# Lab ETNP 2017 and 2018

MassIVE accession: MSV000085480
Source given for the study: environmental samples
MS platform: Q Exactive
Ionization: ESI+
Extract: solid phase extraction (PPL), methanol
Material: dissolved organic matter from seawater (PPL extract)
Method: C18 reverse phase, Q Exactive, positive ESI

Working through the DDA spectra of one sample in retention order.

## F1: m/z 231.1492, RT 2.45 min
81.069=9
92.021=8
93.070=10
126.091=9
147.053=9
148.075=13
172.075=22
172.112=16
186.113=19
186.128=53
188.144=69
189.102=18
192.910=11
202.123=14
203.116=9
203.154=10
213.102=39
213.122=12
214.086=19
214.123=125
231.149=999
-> Composition C14H19N2O+; not identified further. Confidence 0.97.
Peak assignments: 231.149 = C14H19N2O+ (precursor); 214.123 = C14H16NO+ (NH3 lost); 203.154 = C13H19N2+ (CO lost); 202.123 = C13H16NO+ (CH3N lost); 189.102 = C11H13N2O+ (C3H6 lost); 188.144 = C13H18N+ (HNCO lost); 186.128 = C13H16N+ (CH3NO lost); 172.112 = C12H14N+ (C2H5NO lost); 172.075 = C11H10NO+ (C3H9N lost); 148.075 = C9H10NO+ (C5H9N lost); 126.091 = C7H12NO+; 93.070 = C7H9+; 81.069 = C6H9+

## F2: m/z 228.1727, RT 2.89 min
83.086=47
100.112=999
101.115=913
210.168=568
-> Not annotated.

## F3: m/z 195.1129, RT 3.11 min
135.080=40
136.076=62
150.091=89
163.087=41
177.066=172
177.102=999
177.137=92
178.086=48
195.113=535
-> Composition C10H15N2O2+; not identified further. Confidence 1.00.
Peak assignments: 195.113 = C10H15N2O2+ (precursor); 178.086 = C10H12NO2+ (NH3 lost); 177.102 = C10H13N2O+ (H2O lost); 163.087 = C9H11N2O+ (CH4O lost); 150.091 = C9H12NO+ (CH3NO lost); 136.076 = C8H10NO+ (C2H5NO lost); 135.080 = C9H11O+ (CH4N2O lost)

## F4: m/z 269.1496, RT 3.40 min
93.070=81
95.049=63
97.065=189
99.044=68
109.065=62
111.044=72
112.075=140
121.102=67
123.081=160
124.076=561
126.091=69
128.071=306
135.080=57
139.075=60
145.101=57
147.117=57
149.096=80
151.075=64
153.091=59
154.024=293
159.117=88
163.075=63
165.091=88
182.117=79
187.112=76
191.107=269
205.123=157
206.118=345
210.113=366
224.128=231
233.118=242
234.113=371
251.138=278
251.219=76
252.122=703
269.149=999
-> Tentative composition C13H21N2O4+. Confidence 0.82.
Peak assignments: 269.149 = C13H21N2O4+ (precursor); 252.122 = C13H18NO4+ (NH3 lost); 251.138 = C13H19N2O3+ (H2O lost); 234.113 = C13H16NO3+ (H2O + NH3 lost); 224.128 = C12H18NO3+ (CH3NO lost); 210.113 = C11H16NO3+ (C2H5NO lost); 206.118 = C12H16NO2+ (CH5NO2 lost); 191.107 = C12H15O2+ (CH6N2O2 lost); 182.117 = C10H16NO2+ (C3H5NO2 lost); 165.091 = C10H13O2+; 163.075 = C10H11O2+; 159.117 = C12H15+; 153.091 = C9H13O2+; 151.075 = C9H11O2+; 149.096 = C10H13O+; 147.117 = C11H15+; 145.101 = C11H13+; 139.075 = C8H11O2+; 135.080 = C9H11O+; 128.071 = C6H10NO2+; 126.091 = C7H12NO+; 124.076 = C7H10NO+; 123.081 = C8H11O+; 121.102 = C9H13+; 112.075 = C6H10NO+; 111.044 = C6H7O2+; 109.065 = C7H9O+; 99.044 = C5H7O2+; 97.065 = C6H9O+; 95.049 = C6H7O+; 93.070 = C7H9+

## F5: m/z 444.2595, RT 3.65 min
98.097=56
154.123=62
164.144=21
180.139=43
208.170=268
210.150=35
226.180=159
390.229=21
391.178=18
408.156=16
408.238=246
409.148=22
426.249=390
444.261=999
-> Tentative composition C22H38NO8+. Confidence 0.67.
Peak assignments: 444.261 = C22H38NO8+ (precursor); 426.249 = C22H36NO7+ (H2O lost); 408.238 = C22H34NO6+ (2 H2O lost); 390.229 = C22H32NO5+ (3 H2O lost); 226.180 = C13H24NO2+; 210.150 = C12H20NO2+; 208.170 = C13H22NO+; 180.139 = C11H18NO+; 164.144 = C11H18N+; 154.123 = C9H16NO+; 98.097 = C6H12N+

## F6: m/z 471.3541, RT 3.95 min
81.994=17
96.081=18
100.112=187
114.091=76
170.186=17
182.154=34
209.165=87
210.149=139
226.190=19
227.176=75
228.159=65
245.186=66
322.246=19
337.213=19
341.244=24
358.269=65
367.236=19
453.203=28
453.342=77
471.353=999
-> C24H47N4O5+; most likely C24H46N4O5 as [M+H]+. No structure assigned. Class: Fatty Acyls. Confidence 0.95.
Peak assignments: 471.353 = C24H47N4O5+ (precursor); 453.342 = C24H45N4O4+ (H2O lost); 367.236 = C20H33NO5+•; 358.269 = C18H36N3O4+; 341.244 = C18H33N2O4+; 245.186 = C12H25N2O3+; 228.159 = C12H22NO3+; 227.176 = C12H23N2O2+; 226.190 = C12H24N3O+; 210.149 = C12H20NO2+; 209.165 = C12H21N2O+; 182.154 = C11H20NO+; 114.091 = C6H12NO+; 100.112 = C6H14N+; 96.081 = C6H10N+

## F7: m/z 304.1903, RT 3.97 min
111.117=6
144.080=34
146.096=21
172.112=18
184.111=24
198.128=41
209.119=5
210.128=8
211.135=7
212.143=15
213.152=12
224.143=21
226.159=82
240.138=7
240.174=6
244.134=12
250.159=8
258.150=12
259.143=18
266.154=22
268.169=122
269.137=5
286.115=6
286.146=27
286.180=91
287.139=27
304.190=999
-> Composition C18H26NO3+; not identified further. Confidence 0.99.
Peak assignments: 304.190 = C18H26NO3+ (precursor); 286.180 = C18H24NO2+ (H2O lost); 268.169 = C18H22NO+ (2 H2O lost); 258.150 = C16H20NO2+ (C2H6O lost); 250.159 = C18H20N+ (3 H2O lost); 244.134 = C15H18NO2+ (C3H8O lost); 240.174 = C17H22N+ (CH2O2 + H2O lost); 240.138 = C16H18NO+ (C2H8O2 lost); 226.159 = C16H20N+ (C2H6O3 lost); 224.143 = C16H18N+ (C2H8O3 lost); 212.143 = C15H18N+ (C3H8O3 lost); 210.128 = C15H16N+ (C3H10O3 lost); 198.128 = C14H16N+; 184.111 = C13H14N+; 172.112 = C12H14N+; 146.096 = C10H12N+; 144.080 = C10H10N+; 111.117 = C8H15+

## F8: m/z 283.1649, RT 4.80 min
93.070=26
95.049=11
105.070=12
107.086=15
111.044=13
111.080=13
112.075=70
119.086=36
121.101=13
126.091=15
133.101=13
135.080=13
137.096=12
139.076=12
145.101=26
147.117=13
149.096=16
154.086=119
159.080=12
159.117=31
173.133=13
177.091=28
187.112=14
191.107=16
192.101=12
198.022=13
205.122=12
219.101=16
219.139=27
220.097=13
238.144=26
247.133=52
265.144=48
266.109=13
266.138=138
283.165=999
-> Tentative composition C14H23N2O4+. Confidence 0.59.
Peak assignments: 283.165 = C14H23N2O4+ (precursor); 266.138 = C14H20NO4+ (NH3 lost); 238.144 = C13H20NO3+ (CH3NO lost); 220.097 = C12H14NO3+ (C2H9NO lost); 219.101 = C13H15O3+ (CH8N2O lost); 205.122 = C13H17O2+ (CH6N2O2 lost); 192.101 = C11H14NO2+ (C3H9NO2 lost); 191.107 = C12H15O2+ (C2H8N2O2 lost); 187.112 = C13H15O+ (CH8N2O3 lost); 177.091 = C11H13O2+; 173.133 = C13H17+; 159.117 = C12H15+; 159.080 = C11H11O+; 154.086 = C8H12NO2+; 149.096 = C10H13O+; 147.117 = C11H15+; 145.101 = C11H13+; 139.076 = C8H11O2+; 137.096 = C9H13O+; 135.080 = C9H11O+; 133.101 = C10H13+; 126.091 = C7H12NO+; 121.101 = C9H13+; 119.086 = C9H11+; 112.075 = C6H10NO+; 111.080 = C7H11O+; 111.044 = C6H7O2+; 107.086 = C8H11+; 105.070 = C8H9+; 95.049 = C6H7O+; 93.070 = C7H9+

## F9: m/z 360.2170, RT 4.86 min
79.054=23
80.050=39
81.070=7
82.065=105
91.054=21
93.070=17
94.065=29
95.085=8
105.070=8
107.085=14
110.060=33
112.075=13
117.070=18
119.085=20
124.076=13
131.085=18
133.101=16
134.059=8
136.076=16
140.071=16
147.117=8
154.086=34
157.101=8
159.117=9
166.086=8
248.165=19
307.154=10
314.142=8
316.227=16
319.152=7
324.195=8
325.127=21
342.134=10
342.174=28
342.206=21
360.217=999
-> Composition C21H30NO4+; not identified further. Confidence 0.99.
Peak assignments: 360.217 = C21H30NO4+ (precursor); 342.206 = C21H28NO3+ (H2O lost); 324.195 = C21H26NO2+ (2 H2O lost); 316.227 = C20H30NO2+ (CO2 lost); 248.165 = C15H22NO2+; 166.086 = C9H12NO2+; 159.117 = C12H15+; 157.101 = C12H13+; 154.086 = C8H12NO2+; 147.117 = C11H15+; 140.071 = C7H10NO2+; 136.076 = C8H10NO+; 134.059 = C8H8NO+; 133.101 = C10H13+; 131.085 = C10H11+; 124.076 = C7H10NO+; 119.085 = C9H11+; 117.070 = C9H9+; 112.075 = C6H10NO+; 110.060 = C6H8NO+; 107.085 = C8H11+; 105.070 = C8H9+; 95.085 = C7H11+; 94.065 = C6H8N+; 93.070 = C7H9+; 91.054 = C7H7+; 82.065 = C5H8N+; 81.070 = C6H9+; 80.050 = C5H6N+; 79.054 = C6H7+

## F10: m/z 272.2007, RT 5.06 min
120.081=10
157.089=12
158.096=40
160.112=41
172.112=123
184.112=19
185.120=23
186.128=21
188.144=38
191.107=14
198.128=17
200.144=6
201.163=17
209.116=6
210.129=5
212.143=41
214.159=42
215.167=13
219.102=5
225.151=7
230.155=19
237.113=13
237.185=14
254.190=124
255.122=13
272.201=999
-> C18H26NO+; most likely C18H25NO as [M+H]+. No structure assigned. Confidence 0.92.
Peak assignments: 272.201 = C18H26NO+ (precursor); 254.190 = C18H24N+ (H2O lost); 230.155 = C15H20NO+ (C3H6 lost); 215.167 = C15H21N+•; 214.159 = C15H20N+ (C3H6O lost); 212.143 = C15H18N+ (C3H8O lost); 210.129 = C15H16N+ (C3H10O lost); 201.163 = C15H21+ (C3H5NO lost); 200.144 = C14H18N+ (C4H8O lost); 198.128 = C14H16N+ (C4H10O lost); 188.144 = C13H18N+ (C5H8O lost); 186.128 = C13H16N+ (C5H10O lost); 185.120 = C13H15N+•; 184.112 = C13H14N+ (C5H12O lost); 172.112 = C12H14N+; 160.112 = C11H14N+; 158.096 = C11H12N+; 120.081 = C8H10N+

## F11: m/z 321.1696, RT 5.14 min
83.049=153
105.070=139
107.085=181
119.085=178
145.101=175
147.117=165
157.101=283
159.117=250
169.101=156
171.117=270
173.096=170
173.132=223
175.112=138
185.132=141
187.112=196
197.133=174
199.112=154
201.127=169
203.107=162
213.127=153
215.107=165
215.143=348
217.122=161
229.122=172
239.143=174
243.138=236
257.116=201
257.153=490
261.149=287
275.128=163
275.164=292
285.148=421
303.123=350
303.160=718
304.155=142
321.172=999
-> Not annotated.

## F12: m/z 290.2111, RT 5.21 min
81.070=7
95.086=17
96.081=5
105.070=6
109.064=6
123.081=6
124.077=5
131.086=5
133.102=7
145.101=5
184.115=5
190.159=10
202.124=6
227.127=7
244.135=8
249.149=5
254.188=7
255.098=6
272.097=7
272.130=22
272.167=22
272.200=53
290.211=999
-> Composition C18H28NO2+; not identified further. Confidence 0.99.
Peak assignments: 290.211 = C18H28NO2+ (precursor); 272.200 = C18H26NO+ (H2O lost); 190.159 = C13H20N+; 145.101 = C11H13+; 133.102 = C10H13+; 131.086 = C10H11+; 123.081 = C8H11O+; 109.064 = C7H9O+; 105.070 = C8H9+; 96.081 = C6H10N+; 95.086 = C7H11+; 81.070 = C6H9+

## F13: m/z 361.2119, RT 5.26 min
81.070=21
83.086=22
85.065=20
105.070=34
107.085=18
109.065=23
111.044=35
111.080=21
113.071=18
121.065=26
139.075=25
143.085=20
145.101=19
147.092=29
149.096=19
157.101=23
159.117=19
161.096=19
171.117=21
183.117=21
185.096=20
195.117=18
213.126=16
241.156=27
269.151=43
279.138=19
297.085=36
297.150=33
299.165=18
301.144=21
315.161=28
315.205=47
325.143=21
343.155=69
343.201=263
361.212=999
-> Composition C20H29N2O4+; not identified further. Confidence 0.98.
Peak assignments: 361.212 = C20H29N2O4+ (precursor); 343.201 = C20H27N2O3+ (H2O lost); 301.144 = C18H21O4+ (C2H8N2 lost); 299.165 = C19H23O3+ (CH6N2O lost); 279.138 = C19H19O2+ (CH10N2O2 lost); 195.117 = C15H15+; 185.096 = C13H13O+; 183.117 = C14H15+; 171.117 = C13H15+; 161.096 = C11H13O+; 159.117 = C12H15+; 157.101 = C12H13+; 149.096 = C10H13O+; 147.092 = C9H11N2+; 145.101 = C11H13+; 143.085 = C11H11+; 139.075 = C8H11O2+; 121.065 = C8H9O+; 113.071 = C5H9N2O+; 111.080 = C7H11O+; 111.044 = C6H7O2+; 109.065 = C7H9O+; 107.085 = C8H11+; 105.070 = C8H9+; 85.065 = C5H9O+; 83.086 = C6H11+; 81.070 = C6H9+

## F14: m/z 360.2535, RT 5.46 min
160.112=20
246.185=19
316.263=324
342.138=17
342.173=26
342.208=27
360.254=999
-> Composition C22H34NO3+; not identified further. Confidence 0.96.
Peak assignments: 360.254 = C22H34NO3+ (precursor); 316.263 = C21H34NO+ (CO2 lost); 246.185 = C16H24NO+; 160.112 = C11H14N+

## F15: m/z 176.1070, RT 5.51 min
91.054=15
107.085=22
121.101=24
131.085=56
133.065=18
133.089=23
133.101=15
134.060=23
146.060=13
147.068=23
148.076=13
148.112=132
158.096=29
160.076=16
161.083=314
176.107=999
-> Composition C11H14NO+; not identified further. Confidence 1.00.
Peak assignments: 176.107 = C11H14NO+ (precursor); 161.083 = C10H11NO+•; 160.076 = C10H10NO+ (CH4 lost); 158.096 = C11H12N+ (H2O lost); 148.112 = C10H14N+ (CO lost); 148.076 = C9H10NO+ (C2H4 lost); 146.060 = C9H8NO+ (C2H6 lost); 134.060 = C8H8NO+ (C3H6 lost); 133.101 = C10H13+ (HNCO lost); 133.065 = C9H9O+ (C2H5N lost); 131.085 = C10H11+ (CH3NO lost); 121.101 = C9H13+ (C2HNO lost); 107.085 = C8H11+ (C3H3NO lost); 91.054 = C7H7+ (C4H7NO lost)

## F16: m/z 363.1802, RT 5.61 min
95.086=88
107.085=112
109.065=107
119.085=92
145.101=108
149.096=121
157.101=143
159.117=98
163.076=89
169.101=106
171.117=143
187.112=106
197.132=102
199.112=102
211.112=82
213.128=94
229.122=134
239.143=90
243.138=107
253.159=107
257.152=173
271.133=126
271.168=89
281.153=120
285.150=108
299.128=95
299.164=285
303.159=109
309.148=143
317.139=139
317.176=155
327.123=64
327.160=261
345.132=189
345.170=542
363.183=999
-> No annotation.

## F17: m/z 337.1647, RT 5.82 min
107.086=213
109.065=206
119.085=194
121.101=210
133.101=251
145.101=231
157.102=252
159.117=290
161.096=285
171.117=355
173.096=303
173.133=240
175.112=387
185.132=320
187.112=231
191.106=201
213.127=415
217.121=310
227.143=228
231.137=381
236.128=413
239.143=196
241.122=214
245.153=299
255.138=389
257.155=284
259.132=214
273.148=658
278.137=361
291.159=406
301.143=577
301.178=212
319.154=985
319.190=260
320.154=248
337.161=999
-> Not annotated.

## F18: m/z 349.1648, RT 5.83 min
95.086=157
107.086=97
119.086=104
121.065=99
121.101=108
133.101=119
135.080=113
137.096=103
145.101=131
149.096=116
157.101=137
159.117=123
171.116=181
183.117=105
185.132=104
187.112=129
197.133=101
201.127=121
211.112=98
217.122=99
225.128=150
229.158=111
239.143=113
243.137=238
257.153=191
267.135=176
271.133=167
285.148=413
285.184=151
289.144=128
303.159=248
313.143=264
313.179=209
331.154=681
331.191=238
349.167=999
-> Unassigned.
